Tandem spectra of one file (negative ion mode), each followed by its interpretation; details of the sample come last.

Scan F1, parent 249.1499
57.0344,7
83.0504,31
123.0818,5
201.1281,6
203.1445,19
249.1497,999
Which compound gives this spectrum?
The ion is C15H21O3-. Energy setting: 27.5.
Peak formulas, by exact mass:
- 249.1497 = C15H21O3- precursor
- 203.1445 = C14H19O- loss of CH2O2
- 201.1281 = C14H17O- loss of CH4O2
- 123.0818 = C8H11O- loss of C7H10O2
- 83.0504 = C5H7O- loss of C10H14O2
- 57.0344 = C3H5O- loss of C12H16O2

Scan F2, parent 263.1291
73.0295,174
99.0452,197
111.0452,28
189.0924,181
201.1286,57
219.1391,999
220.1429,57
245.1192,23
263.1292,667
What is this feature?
The ion is C15H19O4-. Energy setting: 27.5.
Peak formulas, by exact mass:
- 263.1292 = C15H19O4- precursor
- 219.1391 = C14H19O2- loss of CO2
- 201.1286 = C14H17O- loss of CH2O3
- 189.0924 = C12H13O2- loss of C3H6O2
- 99.0452 = C5H7O2- loss of C10H12O2
- 73.0295 = C3H5O2- loss of C12H14O2

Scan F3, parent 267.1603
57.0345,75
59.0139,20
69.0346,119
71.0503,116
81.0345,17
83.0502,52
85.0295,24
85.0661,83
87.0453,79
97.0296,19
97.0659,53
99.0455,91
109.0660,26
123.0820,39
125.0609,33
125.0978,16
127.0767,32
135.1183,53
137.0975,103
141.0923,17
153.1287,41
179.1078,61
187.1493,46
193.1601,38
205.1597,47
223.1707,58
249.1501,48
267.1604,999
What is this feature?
The ion is C15H23O4-. Energy setting: 27.5.
Peak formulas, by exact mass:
- 267.1604 = C15H23O4- precursor
- 249.1501 = C15H21O3- loss of H2O
- 223.1707 = C14H23O2- loss of CO2
- 205.1597 = C14H21O- loss of CH2O3
- 193.1601 = C13H21O- loss of C2H2O3
- 187.1493 = C14H19- loss of CH4O4
- 179.1078 = C11H15O2- loss of C4H8O2
- 153.1287 = C10H17O- loss of C5H6O3
- 141.0923 = C8H13O2- loss of C7H10O2
- 137.0975 = C9H13O- loss of C6H10O3
- 135.1183 = C10H15- loss of C5H8O4
- 127.0767 = C7H11O2- loss of C8H12O2
- 125.0978 = C8H13O- loss of C7H10O3
- 125.0609 = C7H9O2- loss of C8H14O2
- 123.0820 = C8H11O- loss of C7H12O3
- 109.0660 = C7H9O- loss of C8H14O3
- 99.0455 = C5H7O2- loss of C10H16O2
- 97.0659 = C6H9O- loss of C9H14O3
- 97.0296 = C5H5O2- loss of C10H18O2
- 87.0453 = C4H7O2- loss of C11H16O2
- 85.0661 = C5H9O- loss of C10H14O3
- 85.0295 = C4H5O2- loss of C11H18O2
- 83.0502 = C5H7O- loss of C10H16O3
- 81.0345 = C5H5O- loss of C10H18O3
- 71.0503 = C4H7O- loss of C11H16O3
- 69.0346 = C4H5O- loss of C11H18O3
- 59.0139 = C2H3O2-
- 57.0345 = C3H5O-

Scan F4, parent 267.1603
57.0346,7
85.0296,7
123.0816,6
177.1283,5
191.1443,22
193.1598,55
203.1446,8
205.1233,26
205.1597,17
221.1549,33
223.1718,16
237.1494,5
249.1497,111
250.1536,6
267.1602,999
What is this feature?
The ion is C15H23O4-. Energy setting: 27.5.
Peak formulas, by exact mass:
- 267.1602 = C15H23O4- precursor
- 249.1497 = C15H21O3- loss of H2O
- 237.1494 = C14H21O3- loss of CH2O
- 221.1549 = C14H21O2- loss of CH2O2
- 205.1597 = C14H21O- loss of CH2O3
- 205.1233 = C13H17O2- loss of C2H6O2
- 203.1446 = C14H19O- loss of CH2O2 + H2O
- 193.1598 = C13H21O- loss of C2H2O3
- 191.1443 = C13H19O- loss of C2H4O3
- 177.1283 = C12H17O- loss of C3H6O3
- 123.0816 = C8H11O- loss of C7H12O3
- 85.0296 = C4H5O2- loss of C11H18O2
- 57.0346 = C3H5O-

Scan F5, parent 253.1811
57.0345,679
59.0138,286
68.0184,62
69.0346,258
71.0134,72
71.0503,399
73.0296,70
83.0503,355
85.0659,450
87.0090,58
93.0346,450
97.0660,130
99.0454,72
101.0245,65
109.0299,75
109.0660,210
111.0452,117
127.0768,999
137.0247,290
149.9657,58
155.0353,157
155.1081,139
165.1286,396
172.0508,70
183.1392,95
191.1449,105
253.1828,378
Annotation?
The ion is C15H25O3-. Energy setting: 27.5.
Peak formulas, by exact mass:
- 253.1828 = C15H25O3- precursor
- 191.1449 = C13H19O- loss of C2H6O2
- 183.1392 = C11H19O2- loss of C4H6O
- 165.1286 = C11H17O- loss of C4H8O2
- 155.1081 = C9H15O2- loss of C6H10O
- 127.0768 = C7H11O2- loss of C8H14O
- 111.0452 = C6H7O2- loss of C9H18O
- 109.0660 = C7H9O- loss of C8H16O2
- 109.0299 = C6H5O2- loss of C9H20O
- 101.0245 = C4H5O3- loss of C11H20
- 99.0454 = C5H7O2- loss of C10H18O
- 97.0660 = C6H9O- loss of C9H16O2
- 93.0346 = C6H5O- loss of C9H20O2
- 87.0090 = C3H3O3- loss of C12H22
- 85.0659 = C5H9O- loss of C10H16O2
- 83.0503 = C5H7O- loss of C10H18O2
- 73.0296 = C3H5O2- loss of C12H20O
- 71.0503 = C4H7O- loss of C11H18O2
- 71.0134 = C3H3O2- loss of C12H22O
- 69.0346 = C4H5O- loss of C11H20O2
- 59.0138 = C2H3O2- loss of C13H22O
- 57.0345 = C3H5O- loss of C12H20O2

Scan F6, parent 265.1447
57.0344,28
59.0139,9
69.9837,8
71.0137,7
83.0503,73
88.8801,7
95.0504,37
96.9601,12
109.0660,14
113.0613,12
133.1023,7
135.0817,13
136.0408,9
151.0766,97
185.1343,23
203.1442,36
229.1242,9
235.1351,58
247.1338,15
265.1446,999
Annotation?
The ion is C15H21O4-. Energy setting: 27.5.
Peak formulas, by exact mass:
- 265.1446 = C15H21O4- precursor
- 247.1338 = C15H19O3- loss of H2O
- 235.1351 = C14H19O3- loss of CH2O
- 229.1242 = C15H17O2- loss of 2 H2O
- 203.1442 = C14H19O- loss of CH2O3
- 185.1343 = C14H17- loss of CH4O4
- 151.0766 = C9H11O2- loss of C6H10O2
- 135.0817 = C9H11O- loss of C6H10O3
- 133.1023 = C10H13- loss of C5H8O4
- 113.0613 = C6H9O2- loss of C9H12O2
- 109.0660 = C7H9O- loss of C8H12O3
- 95.0504 = C6H7O- loss of C9H14O3
- 83.0503 = C5H7O- loss of C10H14O3
- 71.0137 = C3H3O2- loss of C12H18O2
- 59.0139 = C2H3O2-
- 57.0344 = C3H5O-

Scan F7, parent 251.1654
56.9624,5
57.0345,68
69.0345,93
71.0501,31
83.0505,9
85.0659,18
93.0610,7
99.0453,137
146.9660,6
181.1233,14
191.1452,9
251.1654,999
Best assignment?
The ion is C15H23O3-. Energy setting: 27.5.
Peak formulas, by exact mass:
- 251.1654 = C15H23O3- precursor
- 191.1452 = C13H19O- loss of C2H4O2
- 181.1233 = C11H17O2- loss of C4H6O
- 99.0453 = C5H7O2- loss of C10H16O
- 85.0659 = C5H9O- loss of C10H14O2
- 83.0505 = C5H7O- loss of C10H16O2
- 71.0501 = C4H7O- loss of C11H16O2
- 69.0345 = C4H5O- loss of C11H18O2
- 57.0345 = C3H5O- loss of C12H18O2

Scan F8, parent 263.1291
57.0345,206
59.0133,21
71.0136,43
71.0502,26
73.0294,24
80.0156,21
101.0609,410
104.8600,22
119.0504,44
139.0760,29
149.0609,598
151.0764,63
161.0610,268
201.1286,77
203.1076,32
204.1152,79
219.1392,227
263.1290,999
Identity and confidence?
The ion is C15H19O4-. Energy setting: 27.5.
Peak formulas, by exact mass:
- 263.1290 = C15H19O4- precursor
- 219.1392 = C14H19O2- loss of CO2
- 204.1152 = C13H16O2-•
- 203.1076 = C13H15O2- loss of C2H4O2
- 201.1286 = C14H17O- loss of CH2O3
- 161.0610 = C10H9O2- loss of C5H10O2
- 151.0764 = C9H11O2- loss of C6H8O2
- 149.0609 = C9H9O2- loss of C6H10O2
- 139.0760 = C8H11O2- loss of C7H8O2
- 119.0504 = C8H7O- loss of C7H12O3
- 101.0609 = C5H9O2- loss of C10H10O2
- 73.0294 = C3H5O2- loss of C12H14O2
- 71.0502 = C4H7O- loss of C11H12O3
- 71.0136 = C3H3O2- loss of C12H16O2
- 57.0345 = C3H5O-

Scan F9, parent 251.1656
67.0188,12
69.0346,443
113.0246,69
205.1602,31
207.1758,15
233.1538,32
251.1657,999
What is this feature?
The ion is C15H23O3-. Class: Prenol lipids. Energy setting: 27.5.
Peak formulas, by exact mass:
- 251.1657 = C15H23O3- precursor
- 205.1602 = C14H21O- loss of CH2O2
- 113.0246 = C5H5O3- loss of C10H18
- 69.0346 = C4H5O- loss of C11H18O2

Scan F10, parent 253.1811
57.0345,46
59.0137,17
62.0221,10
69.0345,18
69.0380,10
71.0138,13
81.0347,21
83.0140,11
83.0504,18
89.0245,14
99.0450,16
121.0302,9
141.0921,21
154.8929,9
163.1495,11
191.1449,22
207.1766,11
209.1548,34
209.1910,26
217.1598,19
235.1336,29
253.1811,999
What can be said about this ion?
The ion is C15H25O3-. Energy setting: 27.5.
Peak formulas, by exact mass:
- 253.1811 = C15H25O3- precursor
- 217.1598 = C15H21O- loss of 2 H2O
- 209.1910 = C14H25O- loss of CO2
- 209.1548 = C13H21O2- loss of C2H4O
- 207.1766 = C14H23O- loss of CH2O2
- 191.1449 = C13H19O- loss of C2H6O2
- 163.1495 = C12H19- loss of C3H6O3
- 141.0921 = C8H13O2- loss of C7H12O
- 121.0302 = C7H5O2- loss of C8H20O
- 99.0450 = C5H7O2- loss of C10H18O
- 89.0245 = C3H5O3- loss of C12H20
- 83.0504 = C5H7O- loss of C10H18O2
- 83.0140 = C4H3O2- loss of C11H22O
- 81.0347 = C5H5O- loss of C10H20O2
- 71.0138 = C3H3O2- loss of C12H22O
- 69.0345 = C4H5O- loss of C11H20O2
- 59.0137 = C2H3O2- loss of C13H22O
- 57.0345 = C3H5O- loss of C12H20O2

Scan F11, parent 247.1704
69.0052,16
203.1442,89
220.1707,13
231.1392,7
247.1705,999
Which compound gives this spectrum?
The ion is C16H23O2-. Energy setting: 27.5.
Peak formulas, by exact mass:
- 247.1705 = C16H23O2- precursor
- 231.1392 = C15H19O2- loss of CH4
- 203.1442 = C14H19O- loss of C2H4O

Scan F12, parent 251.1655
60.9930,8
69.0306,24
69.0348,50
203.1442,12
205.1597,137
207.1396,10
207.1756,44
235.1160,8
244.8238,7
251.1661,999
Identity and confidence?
The ion is C15H23O3-. Energy setting: 27.5.
Peak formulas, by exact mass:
- 251.1661 = C15H23O3- precursor
- 207.1756 = C14H23O- loss of CO2
- 207.1396 = C13H19O2- loss of C2H4O
- 205.1597 = C14H21O- loss of CH2O2
- 203.1442 = C14H19O- loss of CH4O2
- 69.0348 = C4H5O- loss of C11H18O2
- 60.9930 = CHO3- loss of C14H22

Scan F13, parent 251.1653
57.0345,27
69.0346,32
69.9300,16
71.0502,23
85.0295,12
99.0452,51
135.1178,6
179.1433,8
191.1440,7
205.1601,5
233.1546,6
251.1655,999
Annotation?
The ion is C15H23O3-. Energy setting: 27.5.
Peak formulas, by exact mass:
- 251.1655 = C15H23O3- precursor
- 233.1546 = C15H21O2- loss of H2O
- 205.1601 = C14H21O- loss of CH2O2
- 191.1440 = C13H19O- loss of C2H4O2
- 135.1178 = C10H15- loss of C5H8O3
- 99.0452 = C5H7O2- loss of C10H16O
- 85.0295 = C4H5O2- loss of C11H18O
- 71.0502 = C4H7O- loss of C11H16O2
- 69.0346 = C4H5O- loss of C11H18O2
- 57.0345 = C3H5O- loss of C12H18O2

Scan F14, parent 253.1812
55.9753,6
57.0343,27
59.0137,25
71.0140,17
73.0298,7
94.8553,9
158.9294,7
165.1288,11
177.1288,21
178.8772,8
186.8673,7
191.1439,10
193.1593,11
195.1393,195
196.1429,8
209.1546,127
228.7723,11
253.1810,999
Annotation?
The ion is C15H25O3-. Class: Prenol lipids. Energy setting: 27.5.
Peak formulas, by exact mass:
- 253.1810 = C15H25O3- precursor
- 209.1546 = C13H21O2- loss of C2H4O
- 195.1393 = C12H19O2- loss of C3H6O
- 193.1593 = C13H21O- loss of C2H4O2
- 191.1439 = C13H19O- loss of C2H6O2
- 177.1288 = C12H17O- loss of C3H8O2
- 165.1288 = C11H17O- loss of C4H8O2
- 71.0140 = C3H3O2- loss of C12H22O
- 59.0137 = C2H3O2- loss of C13H22O
- 57.0343 = C3H5O- loss of C12H20O2

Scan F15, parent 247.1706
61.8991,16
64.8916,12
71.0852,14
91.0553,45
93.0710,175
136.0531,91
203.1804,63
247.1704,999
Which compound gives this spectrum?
The ion is C16H23O2-. Energy setting: 27.5.
Peak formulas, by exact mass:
- 247.1704 = C16H23O2- precursor
- 203.1804 = C15H23- loss of CO2
- 136.0531 = C8H8O2-•
- 93.0710 = C7H9- loss of C9H14O2
- 91.0553 = C7H7- loss of C9H16O2

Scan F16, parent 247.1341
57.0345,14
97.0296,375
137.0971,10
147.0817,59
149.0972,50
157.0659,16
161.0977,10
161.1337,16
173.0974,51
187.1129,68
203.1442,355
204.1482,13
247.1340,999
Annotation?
The ion is C15H19O3-. Class: Prenol lipids. Energy setting: 27.5.
Peak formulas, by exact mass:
- 247.1340 = C15H19O3- precursor
- 203.1442 = C14H19O- loss of CO2
- 187.1129 = C13H15O- loss of C2H4O2
- 173.0974 = C12H13O- loss of C3H6O2
- 161.1337 = C12H17- loss of C3H2O3
- 157.0659 = C11H9O- loss of C4H10O2
- 149.0972 = C10H13O- loss of C5H6O2
- 147.0817 = C10H11O- loss of C5H8O2
- 97.0296 = C5H5O2- loss of C10H14O

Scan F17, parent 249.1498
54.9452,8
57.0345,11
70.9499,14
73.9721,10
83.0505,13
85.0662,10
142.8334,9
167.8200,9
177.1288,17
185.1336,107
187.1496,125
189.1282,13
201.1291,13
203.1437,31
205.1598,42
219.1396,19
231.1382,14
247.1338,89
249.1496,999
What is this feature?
The ion is C15H21O3-. Energy setting: 27.5.
Peak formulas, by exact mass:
- 249.1496 = C15H21O3- precursor
- 219.1396 = C14H19O2- loss of CH2O
- 205.1598 = C14H21O- loss of CO2
- 203.1437 = C14H19O- loss of CH2O2
- 201.1291 = C14H17O- loss of CH4O2
- 189.1282 = C13H17O- loss of C2H4O2
- 187.1496 = C14H19- loss of CH2O3
- 185.1336 = C14H17- loss of CH2O2 + H2O
- 177.1288 = C12H17O- loss of C3H4O2
- 85.0662 = C5H9O- loss of C10H12O2
- 83.0505 = C5H7O- loss of C10H14O2
- 57.0345 = C3H5O- loss of C12H16O2

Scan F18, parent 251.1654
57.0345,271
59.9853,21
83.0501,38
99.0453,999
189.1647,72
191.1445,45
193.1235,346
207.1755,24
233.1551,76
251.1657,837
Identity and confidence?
The ion is C15H23O3-. Energy setting: 27.5.
Peak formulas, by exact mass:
- 251.1657 = C15H23O3- precursor
- 233.1551 = C15H21O2- loss of H2O
- 193.1235 = C12H17O2- loss of C3H6O
- 191.1445 = C13H19O- loss of C2H4O2
- 189.1647 = C14H21- loss of CH2O3
- 99.0453 = C5H7O2- loss of C10H16O
- 57.0345 = C3H5O- loss of C12H18O2

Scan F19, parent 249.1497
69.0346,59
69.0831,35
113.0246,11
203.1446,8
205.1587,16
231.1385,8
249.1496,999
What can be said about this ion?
The ion is C15H21O3-. Energy setting: 27.5.
Peak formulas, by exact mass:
- 249.1496 = C15H21O3- precursor
- 231.1385 = C15H19O2- loss of H2O
- 203.1446 = C14H19O- loss of CH2O2
- 113.0246 = C5H5O3- loss of C10H16
- 69.0346 = C4H5O- loss of C11H16O2

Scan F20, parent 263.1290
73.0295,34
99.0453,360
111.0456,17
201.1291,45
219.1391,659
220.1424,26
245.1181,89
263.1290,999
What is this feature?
The ion is C15H19O4-. Class: Prenol lipids. Energy setting: 27.5.
Peak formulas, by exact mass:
- 263.1290 = C15H19O4- precursor
- 245.1181 = C15H17O3- loss of H2O
- 219.1391 = C14H19O2- loss of CO2
- 201.1291 = C14H17O- loss of CH2O3
- 99.0453 = C5H7O2- loss of C10H12O2
- 73.0295 = C3H5O2- loss of C12H14O2

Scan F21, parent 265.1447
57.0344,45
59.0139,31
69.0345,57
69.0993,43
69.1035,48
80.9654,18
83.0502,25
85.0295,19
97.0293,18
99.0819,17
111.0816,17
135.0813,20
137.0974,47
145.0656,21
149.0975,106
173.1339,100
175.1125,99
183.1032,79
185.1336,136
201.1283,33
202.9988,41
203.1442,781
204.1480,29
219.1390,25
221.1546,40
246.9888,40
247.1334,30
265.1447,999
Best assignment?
The ion is C15H21O4-. Energy setting: 27.5.
Peak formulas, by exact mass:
- 265.1447 = C15H21O4- precursor
- 221.1546 = C14H21O2- loss of CO2
- 203.1442 = C14H19O- loss of CH2O3
- 201.1283 = C14H17O- loss of CH2O2 + H2O
- 185.1336 = C14H17- loss of CH4O4
- 183.1032 = C10H15O3- loss of C5H6O
- 175.1125 = C12H15O- loss of C3H6O3
- 173.1339 = C13H17- loss of C2H4O4
- 149.0975 = C10H13O- loss of C5H8O3
- 137.0974 = C9H13O- loss of C6H8O3
- 69.0345 = C4H5O- loss of C11H16O3
- 57.0344 = C3H5O-

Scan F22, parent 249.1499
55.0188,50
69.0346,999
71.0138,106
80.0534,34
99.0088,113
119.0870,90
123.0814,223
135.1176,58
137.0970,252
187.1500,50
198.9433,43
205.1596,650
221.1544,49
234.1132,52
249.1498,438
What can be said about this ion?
The ion is C15H21O3-. Class: Prenol lipids. Energy setting: 27.5.
Peak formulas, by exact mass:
- 249.1498 = C15H21O3- precursor
- 221.1544 = C14H21O2- loss of CO
- 205.1596 = C14H21O- loss of CO2
- 187.1500 = C14H19- loss of CH2O3
- 137.0970 = C9H13O- loss of C6H8O2
- 135.1176 = C10H15- loss of C5H6O3
- 123.0814 = C8H11O- loss of C7H10O2
- 119.0870 = C9H11- loss of C6H10O3
- 99.0088 = C4H3O3- loss of C11H18
- 71.0138 = C3H3O2- loss of C12H18O
- 69.0346 = C4H5O- loss of C11H16O2
- 55.0188 = C3H3O- loss of C12H18O2

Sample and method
Species named by the depositors: Schisandra chinensis
MS platform: Q Exactive
Project: Reference metabolome of Schisandra chinensis, several tissues, redundant spectra removed
